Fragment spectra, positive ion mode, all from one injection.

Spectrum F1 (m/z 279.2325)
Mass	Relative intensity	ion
67.054	100	C5H7+
81.070	100	C6H9+ (C12H22O2 lost)
95.085	72	C7H11+ (C11H20O2 lost)
109.101	37	C8H13+ (C10H18O2 lost)
69.070	22	C5H9+
219.174	17	C15H23O+ (C3H8O lost)
107.086	17	C8H11+ (C10H20O2 lost)
123.117	14	C9H15+ (C9H16O2 lost)
43.054	12	C3H7+
93.070	11	C7H9+ (C11H22O2 lost)
55.018	8	C3H3O+
41.040	8
83.085	8	C6H11+ (C12H20O2 lost)
55.055	8	C4H7+
163.112	8	C11H15O+ (C7H16O lost)
121.101	7	C9H13+ (C9H18O2 lost)
145.099	7
149.132	6	C11H17+ (C7H14O2 lost)
119.083	6
159.116	6
85.101	6	C6H13+ (C12H18O2 lost)
57.033	6	C3H5O+
Assignment: The ion is C18H31O2+. Class: Fatty Acyls.

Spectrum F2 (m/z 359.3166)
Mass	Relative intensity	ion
57.070	100	C4H9+
71.086	84	C5H11+
85.101	46	C6H13+
95.086	43	C7H11+
81.070	32	C6H9+
109.101	26	C8H13+
83.085	24	C6H11+
97.101	23	C7H13+
341.304	21	C21H41O3+ (H2O lost)
43.055	20
67.055	17	C5H7+
69.070	15	C5H9+
123.117	10	C9H15+
111.116	9	C8H15+
57.034	7	C3H5O+
285.279	7	C18H37O2+ (C3H6O2 lost)
55.055	7	C4H7+
75.044	4	C3H7O2+
137.134	3
41.039	3
Assignment: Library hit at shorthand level: MG 18:0 | C21H42O4 | [M+H]+. The spectrum gives chain length, not branching or attachment site. Belongs to monoacylglycerol.

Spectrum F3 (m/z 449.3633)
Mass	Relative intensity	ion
403.356	100	C27H47O2+ (CH2O2 lost)
413.341	77	C28H45O2+ (2 H2O lost)
431.351	42	C28H47O3+ (H2O lost)
449.360	28	precursor
389.341	26	C26H45O2+ (C2H4O2 lost)
81.070	14	C6H9+
83.085	13	C6H11+
333.277	12	C22H37O2+ (C6H12O2 lost)
97.101	12	C7H13+
404.357	12
95.086	12	C7H11+
123.117	12	C9H15+
319.261	12
57.070	11	C4H9+
385.347	11	C27H45O+ (CH2O2 + H2O lost)
93.069	10	C7H9+
395.330	9	C28H43O+ (3 H2O lost)
109.101	8	C8H13+
189.164	7	C14H21+
307.263	7	C20H35O2+ (C8H14O2 lost)
121.101	7	C9H13+
69.070	7	C5H9+
Assignment: Ion formula probably C28H49O4+.

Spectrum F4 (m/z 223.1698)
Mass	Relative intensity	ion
93.070	100	C7H9+ (C7H14O2 lost)
107.086	57	C8H11+ (C6H12O2 lost)
81.070	56	C6H9+ (C8H14O2 lost)
79.054	53	C6H7+ (C8H16O2 lost)
67.055	49	C5H7+ (C9H16O2 lost)
163.149	32	C12H19+ (C2H4O2 lost)
95.085	31	C7H11+ (C7H12O2 lost)
121.100	27	C9H13+ (C5H10O2 lost)
91.054	19	C7H7+ (C7H16O2 lost)
131.085	18
135.080	15	C9H11O+ (C5H12O lost)
109.100	14	C8H13+ (C6H10O2 lost)
149.096	12	C10H13O+ (C4H10O lost)
55.018	10	C3H3O+ (C11H20O lost)
77.039	8	C6H5+ (C8H18O2 lost)
207.032	8
105.070	7	C8H9+ (C6H14O2 lost)
121.066	7
69.070	7	C5H9+ (C9H14O2 lost)
135.115	7
55.055	5
123.116	4	C9H15+ (C5H8O2 lost)
Assignment: The ion is C14H23O2+.

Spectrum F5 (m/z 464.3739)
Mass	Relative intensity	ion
223.169	100	C14H23O2+
205.158	80	C14H21O+
163.148	72	C12H19+
167.106	42	C10H15O2+
187.148	39	C14H19+
411.325	39	C28H43O2+ (2 H2O + NH3 lost)
93.070	37	C7H9+
149.096	35	C10H13O+
177.090	32	C11H13O2+
95.086	31	C7H11+
107.086	30	C8H11+
135.080	28	C9H11O+
446.369	27
81.070	26	C6H9+
121.101	25	C9H13+
429.336	25	C28H45O3+ (H2O + NH3 lost)
109.101	24	C8H13+
153.091	24	C9H13O2+
447.346	22	C28H47O4+ (NH3 lost)
401.340	21	C27H45O2+ (CH5NO2 lost)
83.086	19	C6H11+
178.094	19
Assignment: Ion formula probably C28H50NO4+.

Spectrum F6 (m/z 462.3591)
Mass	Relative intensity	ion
223.169	100	C14H23O2+
205.158	77	C14H21O+
163.147	63	C12H19+
93.070	54	C7H9+
187.148	52	C14H19+
161.133	41	C12H17+
135.079	33
167.106	31	C10H15O2+
109.100	30	C8H13+
81.070	29	C6H9+
149.096	29	C10H13O+
107.085	26	C8H11+
95.084	26
445.331	24	C28H45O4+ (NH3 lost)
67.053	23	C5H7+
69.069	22	C5H9+
57.070	20	C4H9+
445.360	18
121.101	18	C9H13+
221.154	18	C14H21O2+
153.091	18	C9H13O2+
119.084	17
Assignment: Ion formula probably C28H48NO4+.

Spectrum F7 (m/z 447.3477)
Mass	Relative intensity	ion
447.345	100	precursor
411.325	64	C28H43O2+ (2 H2O lost)
429.337	60	C28H45O3+ (H2O lost)
401.340	45	C27H45O2+ (CH2O2 lost)
387.323	38
393.315	19	C28H41O+ (3 H2O lost)
83.085	17	C6H11+
95.085	14	C7H11+
81.070	14	C6H9+
191.179	13	C14H23+
161.132	11	C12H17+
412.325	11
109.101	11	C8H13+
69.070	10	C5H9+
235.167	10
107.085	9	C8H11+
327.230	9
223.170	8
119.085	8	C9H11+
249.183	8
241.195	7	C18H25+
57.071	7	C4H9+
Assignment: The ion is C28H47O4+.

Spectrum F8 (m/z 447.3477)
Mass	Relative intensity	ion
447.346	100	precursor
411.325	56	C28H43O2+ (2 H2O lost)
429.335	40	C28H45O3+ (H2O lost)
401.341	29	C27H45O2+ (CH2O2 lost)
387.326	26	C26H43O2+ (C2H4O2 lost)
393.317	15
95.086	13	C7H11+
107.085	10	C8H11+
81.070	10	C6H9+
109.102	10	C8H13+
191.179	9	C14H23+
313.215	9
83.085	9	C6H11+
147.117	8	C11H15+
133.100	8	C10H13+
249.184	8	C16H25O2+ (C12H22O2 lost)
299.201	7
69.070	7	C5H9+
161.132	7	C12H17+
277.216	7	C18H29O2+ (C10H18O2 lost)
135.117	7	C10H15+
331.262	7	C22H35O2+ (C6H12O2 lost)
Assignment: The ion is C28H47O4+.

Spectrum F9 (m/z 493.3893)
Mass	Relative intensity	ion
439.357	100	C30H47O2+ (3 H2O lost)
475.377	92	C30H51O4+ (H2O lost)
457.367	70	C30H49O3+ (2 H2O lost)
81.071	53	C6H9+
95.085	50	C7H11+
123.117	48	C9H15+
57.070	45	C4H9+
69.070	44	C5H9+
317.247	44	C21H33O2+ (C9H20O3 lost)
345.243	41
83.086	39	C6H11+
97.102	39
137.059	38	C8H9O2+
391.355	36	C26H47O2+ (C4H6O3 lost)
135.116	35	C10H15+
429.372	33	C29H49O2+ (CH2O2 + H2O lost)
147.117	33	C11H15+
109.101	32	C8H13+
85.028	28	C4H5O2+
71.086	28	C5H11+
415.357	27	C28H47O2+ (C2H6O3 lost)
293.248	26	C19H33O2+
Assignment: Ion formula probably C30H53O5+.

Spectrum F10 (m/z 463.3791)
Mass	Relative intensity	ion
177.091	100	C11H13O2+
445.367	58	C29H49O3+ (H2O lost)
463.372	34	precursor
163.147	30	C12H19+
57.070	30	C4H9+
223.169	29	C14H23O2+
139.075	27	C8H11O2+
417.372	26	C28H49O2+ (CH2O2 lost)
205.158	23	C14H21O+
83.085	20	C6H11+
97.101	20	C7H13+
427.355	18	C29H47O2+ (2 H2O lost)
403.356	17	C27H47O2+ (C2H4O2 lost)
71.086	17	C5H11+
111.116	16	C8H15+
399.362	16	C28H47O+ (CH2O2 + H2O lost)
69.069	16	C5H9+
135.080	14	C9H11O+
137.059	14	C8H9O2+
95.085	14	C7H11+
93.070	14	C7H9+
167.070	13	C9H11O3+
Assignment: The ion is C29H51O4+.

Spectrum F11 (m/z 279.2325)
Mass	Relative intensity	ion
81.070	100	C6H9+ (C12H22O2 lost)
95.085	93	C7H11+ (C11H20O2 lost)
67.055	79	C5H7+
109.101	45	C8H13+ (C10H18O2 lost)
55.054	25	C4H7+
69.070	20	C5H9+
79.054	18	C6H7+
121.101	16	C9H13+ (C9H18O2 lost)
93.069	15	C7H9+ (C11H22O2 lost)
107.086	14	C8H11+ (C10H20O2 lost)
57.070	14	C4H9+
43.055	13	C3H7+
83.085	13	C6H11+ (C12H20O2 lost)
133.101	12	C10H13+ (C8H18O2 lost)
85.102	12	C6H13+ (C12H18O2 lost)
219.175	12	C15H23O+ (C3H8O lost)
123.117	11	C9H15+ (C9H16O2 lost)
163.113	9
131.085	9	C10H11+ (C8H20O2 lost)
159.116	8
97.100	7	C7H13+ (C11H18O2 lost)
71.085	6	C5H11+
Assignment: The ion is C18H31O2+. Class: Fatty Acyls.

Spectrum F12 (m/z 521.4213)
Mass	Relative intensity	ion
111.044	100	C6H7O2+
503.409	89	C32H55O4+ (H2O lost)
391.357	69	C26H47O2+ (C6H10O3 lost)
101.060	67	C5H9O2+
129.054	52	C6H9O3+
485.398	45	C32H53O3+ (2 H2O lost)
467.388	44	C32H51O2+ (3 H2O lost)
521.419	44	precursor
97.101	39	C7H13+
83.086	34	C6H11+
81.070	28	C6H9+
95.085	27	C7H11+
375.362	25	C26H47O+ (C6H10O4 lost)
69.070	22	C5H9+
263.236	22	C18H31O+
457.404	20	C31H53O2+ (CH2O2 + H2O lost)
111.117	19	C8H15+
57.070	19	C4H9+
55.055	18	C4H7+
137.132	18	C10H17+
245.227	18	C18H29+
177.164	15	C13H21+
Assignment: Level 4: C32H57O5+.

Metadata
Sample origin: Homo sapiens
Mass spectrometer: 6545 Q-TOF LC/MS
Study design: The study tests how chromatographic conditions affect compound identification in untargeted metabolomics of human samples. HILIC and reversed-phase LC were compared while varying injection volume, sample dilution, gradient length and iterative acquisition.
Run details: dose: 40 uL injection
Title: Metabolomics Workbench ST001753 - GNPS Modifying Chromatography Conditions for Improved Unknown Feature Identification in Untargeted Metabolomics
Keywords: GNPS
